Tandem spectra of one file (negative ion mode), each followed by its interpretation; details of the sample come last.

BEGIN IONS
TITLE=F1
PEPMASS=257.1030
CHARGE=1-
153.093 100 C9H13O2-
87.009 95 C3H3O3-
155.072 85 C8H11O3-
137.062 68
59.014 48 C2H3O2-
57.035 48 C3H5O-
END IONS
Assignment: The ion is C12H17O6-. Estimated probability 0.99. Retention time: 1002 s. CE 30.

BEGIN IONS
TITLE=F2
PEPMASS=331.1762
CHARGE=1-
59.014 100 C2H3O2-
271.119 22 C13H19O6-
331.179 15 precursor
87.009 13 C3H3O3-
294.107 8
208.917 8
62.940 7
108.962 7
END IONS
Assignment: The ion is C16H27O7-. Estimated probability 0.98. Retention time: 1005 s. CE 30.

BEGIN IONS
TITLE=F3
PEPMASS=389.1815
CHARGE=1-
59.014 100 C2H3O2-
57.035 3
87.009 3
END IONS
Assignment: The ion is C18H29O9-. Estimated probability 0.99. Retention time: 1005 s. CE 30.

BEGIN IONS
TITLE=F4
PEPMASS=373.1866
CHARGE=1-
59.014 100 C2H3O2-
57.035 31 C3H5O-
87.009 22 C3H3O3-
373.182 19
143.073 17
61.988 17
85.058 16
64.944 16
81.871 14
END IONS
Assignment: The ion is C18H29O8-. Estimated probability 0.97. Retention time: 1005 s. CE 30.

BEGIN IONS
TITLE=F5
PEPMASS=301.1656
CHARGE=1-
59.014 100 C2H3O2-
301.166 37 precursor
87.009 24 C3H3O3-
276.833 21
257.226 18
73.030 18 C3H5O2-
99.046 18 C5H7O2-
END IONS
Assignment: The ion is C15H25O6-. Estimated probability 0.99. Retention time: 1000 s. CE 30.

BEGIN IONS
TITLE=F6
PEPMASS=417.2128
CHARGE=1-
59.014 100 C2H3O2-
97.066 11 C6H9O-
87.008 10 C3H3O3-
143.071 8 C7H11O3-
319.867 8
362.286 8
END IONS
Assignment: The ion is C20H33O9-. Estimated probability 0.97. Retention time: 1005 s. CE 30.

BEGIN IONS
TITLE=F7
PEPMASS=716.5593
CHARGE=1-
267.233 100 C17H31O2-
640.590 36
716.565 14 precursor
281.250 10
466.330 10 C23H49NO6P-
255.232 8 C16H31O2-
376.042 7
END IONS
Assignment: The ion is C40H79NO7P-. Estimated probability 0.97. Retention time: 1001 s. CE 30.

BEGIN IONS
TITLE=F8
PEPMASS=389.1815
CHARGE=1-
59.014 100 C2H3O2-
143.071 6 C7H11O3-
87.009 5 C3H3O3-
113.061 4 C6H9O2-
280.057 3
75.074 3
99.044 3
312.246 3
END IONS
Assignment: The ion is C18H29O9-. Estimated probability 0.98. Retention time: 999 s. CE 30.

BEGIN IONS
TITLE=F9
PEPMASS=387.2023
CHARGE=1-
59.014 100 C2H3O2-
387.202 34 precursor
87.009 20 C3H3O3-
99.046 17 C5H7O2-
114.103 13
END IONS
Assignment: The ion is C19H31O8-. Estimated probability 0.99. Retention time: 999 s. CE 30.

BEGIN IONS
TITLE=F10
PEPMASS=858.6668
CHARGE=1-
618.584 100 C40H76NO3-
798.648 94 C46H88NO9-
281.249 48 C18H33O2-
101.024 42 C4H5O3-
636.590 38
119.035 37 C4H7O4-
113.025 25 C5H5O3-
799.654 16
179.057 15 C6H11O6-
339.329 13
161.045 11 C6H9O5-
394.370 9 C25H48NO2-
637.600 9
619.589 8
295.268 8
143.035 7 C6H7O4-
369.338 6 C23H45O3-
330.132 6
END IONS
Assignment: Ion C48H92NO11-, likely [M+CH3COO]- of C46H89NO9; structure open. Likely class: Fatty Acyls. Estimated probability 0.99. Retention time: 1005 s. CE 30.

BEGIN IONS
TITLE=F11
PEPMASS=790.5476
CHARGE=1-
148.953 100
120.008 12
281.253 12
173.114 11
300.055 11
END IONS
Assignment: Unknown. Retention time: 1004 s. CE 30.

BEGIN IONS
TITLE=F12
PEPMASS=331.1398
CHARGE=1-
59.014 100 C2H3O2-
87.009 21 C3H3O3-
271.120 21
233.029 9
194.773 8
57.034 8 C3H5O-
276.800 8
61.978 7
END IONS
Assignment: The ion is C15H23O8-. Estimated probability 0.99. Retention time: 1002 s. CE 30.

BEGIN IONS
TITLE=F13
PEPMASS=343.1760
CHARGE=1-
59.014 100 C2H3O2-
57.035 36 C3H5O-
71.014 28 C3H3O2-
68.070 28
333.904 26
END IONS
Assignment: The ion is C17H27O7-. Estimated probability 0.99. Retention time: 999 s. CE 30.

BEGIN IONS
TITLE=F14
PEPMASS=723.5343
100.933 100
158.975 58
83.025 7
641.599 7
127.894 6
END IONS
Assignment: No confident match or formula. Retention time: 1004 s. CE 30.

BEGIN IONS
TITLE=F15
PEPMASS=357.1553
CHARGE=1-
59.014 100 C2H3O2-
87.009 63 C3H3O3-
143.071 51 C7H11O3-
52.899 30
210.778 29
298.044 29
END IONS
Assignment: The ion is C17H25O8-. Estimated probability 0.96. Retention time: 1001 s. CE 30.

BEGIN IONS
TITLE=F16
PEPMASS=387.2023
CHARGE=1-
59.014 100 C2H3O2-
387.202 40 precursor
87.009 32 C3H3O3-
99.046 30 C5H7O2-
57.035 21 C3H5O-
176.178 20
287.153 19
END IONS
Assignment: The ion is C19H31O8-. Estimated probability 1.00. Retention time: 1005 s. CE 30.

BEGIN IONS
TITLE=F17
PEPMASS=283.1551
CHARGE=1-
99.045 100 C5H7O2-
83.050 84 C5H7O-
59.014 68 C2H3O2-
END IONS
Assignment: The ion is C15H23O5-. Estimated probability 0.99. Retention time: 1005 s. CE 30.

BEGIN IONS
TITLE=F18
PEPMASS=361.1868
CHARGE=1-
59.014 100 C2H3O2-
73.030 26 C3H5O2-
113.061 22 C6H9O2-
57.035 18 C3H5O-
158.006 18
87.009 18 C3H3O3-
323.986 16
280.033 15
END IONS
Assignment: The ion is C17H29O8-. Estimated probability 0.99. Retention time: 1005 s. CE 30.

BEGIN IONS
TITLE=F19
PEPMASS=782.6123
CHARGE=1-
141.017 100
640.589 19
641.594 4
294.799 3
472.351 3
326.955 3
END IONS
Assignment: Not annotated. Retention time: 1002 s. CE 30.

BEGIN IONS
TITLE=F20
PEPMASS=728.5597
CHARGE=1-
281.249 100 C18H33O2-
728.560 10 precursor
464.315 7 C23H47NO6P-
282.252 7
446.303 4
END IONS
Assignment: The ion is C41H79NO7P-. Likely class: Glycerophospholipids. Estimated probability 1.00. Retention time: 1005 s. CE 30.

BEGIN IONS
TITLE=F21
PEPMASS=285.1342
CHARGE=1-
59.014 100 C2H3O2-
57.035 40 C3H5O-
121.030 38 C7H5O2-
87.009 33 C3H3O3-
113.074 29
271.310 29
129.038 29
END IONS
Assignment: The ion is C14H21O6-. Estimated probability 0.98. Retention time: 999 s. CE 30.

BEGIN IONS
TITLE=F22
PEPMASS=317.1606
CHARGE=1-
59.014 100 C2H3O2-
99.046 58 C5H7O2-
317.160 36 precursor
87.009 34 C3H3O3-
57.035 30 C3H5O-
113.061 19 C6H9O2-
73.029 18 C3H5O2-
95.050 13 C6H7O-
107.005 13
END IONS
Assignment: The ion is C15H25O7-. Estimated probability 0.92. Retention time: 1005 s. CE 30.

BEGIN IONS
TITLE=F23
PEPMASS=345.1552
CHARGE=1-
59.014 100 C2H3O2-
345.155 41 precursor
87.009 27 C3H3O3-
57.035 20 C3H5O-
113.061 18 C6H9O2-
58.913 15
END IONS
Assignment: The ion is C16H25O8-. Estimated probability 0.97. Retention time: 999 s. CE 30.

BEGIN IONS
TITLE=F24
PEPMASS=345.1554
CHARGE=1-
59.014 100 C2H3O2-
87.009 39 C3H3O3-
345.155 38 precursor
113.061 21 C6H9O2-
112.988 14 C4HO4-
END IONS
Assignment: The ion is C16H25O8-. Estimated probability 0.97. Retention time: 1005 s. CE 30.

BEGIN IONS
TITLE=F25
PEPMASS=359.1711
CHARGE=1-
59.014 100 C2H3O2-
87.009 16 C3H3O3-
113.061 13 C6H9O2-
87.046 11 C4H7O2-
57.035 11 C3H5O-
96.875 10
192.072 9
END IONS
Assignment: The ion is C17H27O8-. Estimated probability 0.99. Retention time: 1005 s. CE 30.

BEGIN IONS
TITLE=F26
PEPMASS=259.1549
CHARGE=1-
87.009 100 C3H3O3-
59.014 64 C2H3O2-
259.154 41 precursor
143.071 26 C7H11O3-
99.045 22 C5H7O2-
90.914 20
232.872 20
231.194 19
END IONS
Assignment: The ion is C13H23O5-. Estimated probability 1.00. Retention time: 1002 s. CE 30.

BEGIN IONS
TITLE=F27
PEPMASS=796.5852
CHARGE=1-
277.217 100 C18H29O2-
305.250 90 C20H33O2-
339.328 37 C22H43O2-
311.297 27
796.581 18 precursor
END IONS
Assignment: Ion C45H83NO8P-, likely [M-H]- of C45H84NO8P; structure open. Likely class: Glycerophospholipids. Estimated probability 0.99. Retention time: 1002 s. CE 30.

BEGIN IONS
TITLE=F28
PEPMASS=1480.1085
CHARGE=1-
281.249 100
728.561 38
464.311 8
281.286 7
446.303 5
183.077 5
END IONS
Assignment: Unassigned. Retention time: 1000 s. CE 30.

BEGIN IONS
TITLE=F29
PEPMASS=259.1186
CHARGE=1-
259.119 100 precursor
87.009 76 C3H3O3-
59.014 45 C2H3O2-
57.035 21 C3H5O-
99.045 20 C5H7O2-
207.768 12
END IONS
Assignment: The ion is C12H19O6-. Estimated probability 0.99. Retention time: 1005 s. CE 30.

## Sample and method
Organism or sample type: Caenorhabditis elegans
Mass spectrometer: Thermo Orbitrap ID-X Tribrid
Sample: genotype: osm-8(dr170) mutant; method: negative mode lipidomics, C18; material: whole worms (day 1 adults); time: day 1 adult; medium: NGM plates with OP50, 51 mM NaCl; sample source: C.Elegans tissue
Project: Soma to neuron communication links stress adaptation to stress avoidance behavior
